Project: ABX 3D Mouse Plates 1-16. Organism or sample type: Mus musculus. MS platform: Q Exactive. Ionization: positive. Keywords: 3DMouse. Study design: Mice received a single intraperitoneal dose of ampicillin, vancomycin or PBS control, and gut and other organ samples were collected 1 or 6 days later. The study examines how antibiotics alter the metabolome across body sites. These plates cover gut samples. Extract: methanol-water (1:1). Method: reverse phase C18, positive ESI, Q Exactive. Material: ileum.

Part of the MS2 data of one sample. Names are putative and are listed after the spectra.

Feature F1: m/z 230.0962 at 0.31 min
230.0964 13 C9H16N3O2S+ (precursor) | 190.9631 5 | 186.1064 46 C8H16N3S+ | 172.9526 13 | 154.9420 5 | 142.0868 5 | 127.0328 100 C5H7N2S+ | 84.0812 4 | 70.0656 8 | 60.0814 32 C3H10N+ protonated trimethylamine
Feature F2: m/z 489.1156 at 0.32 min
449.1155 4 | 436.2784 4 | 378.0783 4 | 360.0626 20 C10H20NO9P2+ | 340.0058 4 | 264.0401 84 | 257.9587 3 | 226.0822 5 C9H12N3O4+ | 185.0769 4 | 184.0737 100 C5H15NO4P+ phosphocholine head group | 159.1671 4
Feature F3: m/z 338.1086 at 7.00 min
338.1101 94 C12H20NO10+ (precursor) | 335.1693 15 | 121.1012 16 C9H13+ | 109.1015 54 C8H13+ | 107.0861 13 C8H11+ | 97.1017 20 C7H13+ | 95.0857 96 C7H11+ | 93.0700 19 C7H9+ | 83.0856 23 C6H11+ | 81.0702 100 C6H9+ | 69.0703 66 C5H9+ | 67.0547 69 C5H7+ | 57.0340 24 C3H5O+ | 55.0548 21 C4H7+
Feature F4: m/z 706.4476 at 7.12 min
378.1879 13 | 323.1652 12 C21H23O3+ | 305.1553 12 C21H21O2+ | 304.1499 9 | 291.3097 8 | 204.0087 8 | 186.0781 14 | 185.0766 16 | 184.0736 100 C5H15NO4P+ | 86.0967 10 C5H12N+ | 51.9560 7
Feature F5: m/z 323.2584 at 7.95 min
323.2585 100 C20H35O3+ (precursor) | 305.2473 22 C20H33O2+ | 179.1437 6 | 151.1122 7 | 135.1170 7 C10H15+ | 123.1170 3 C9H15+ | 121.1014 8 C9H13+ | 109.1013 3 C8H13+ | 107.0859 12 C8H11+ | 95.0856 9 C7H11+ | 93.0700 3 C7H9+ | 83.0858 3 C6H11+ | 81.0701 3 C6H9+ | 69.0702 7 C5H9+
Feature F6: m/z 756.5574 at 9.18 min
756.5597 23 C42H79NO8P+ (precursor) | 737.6195 4 | 399.0879 4 | 184.0736 100 C5H15NO4P+ | 146.9825 13 | 124.9997 3 | 86.0965 13 C5H12N+ | 85.1015 3 | 83.0858 3

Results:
F1 (230.0962): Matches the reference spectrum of Ergothioneine. Formula C9H16N3O2S, ion [M]+, structure C[N+](C)(C)C(Cc1c[nH]c(=S)[nH]1)C(=O)O.
F2 (489.1156): Level 2: Citicoline | C14H27N4O11P2 | [M]+ | C[N+](C)(C)CCOP(=O)(O)OP(=O)(O)OCC1OC(n2ccc(N)nc2=O)C(O)C1O No standard was run, so an isomer is possible.
F3 (338.1086): Level 4: C12H20NO10+.
F4 (706.4476): Level 4: C39H65NO8P+.
F5 (323.2584): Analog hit: FA 18:1 | [M+H-H2O]+ | delta +58.0055 | +C2H2O2. (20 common, 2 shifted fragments) That gives C20H35O3+. The formula is firmer than the structure.
F6 (756.5574): Lipid PC 34:3 (C42H78NO8P, [M+H]+); chains and positions are not fixed.
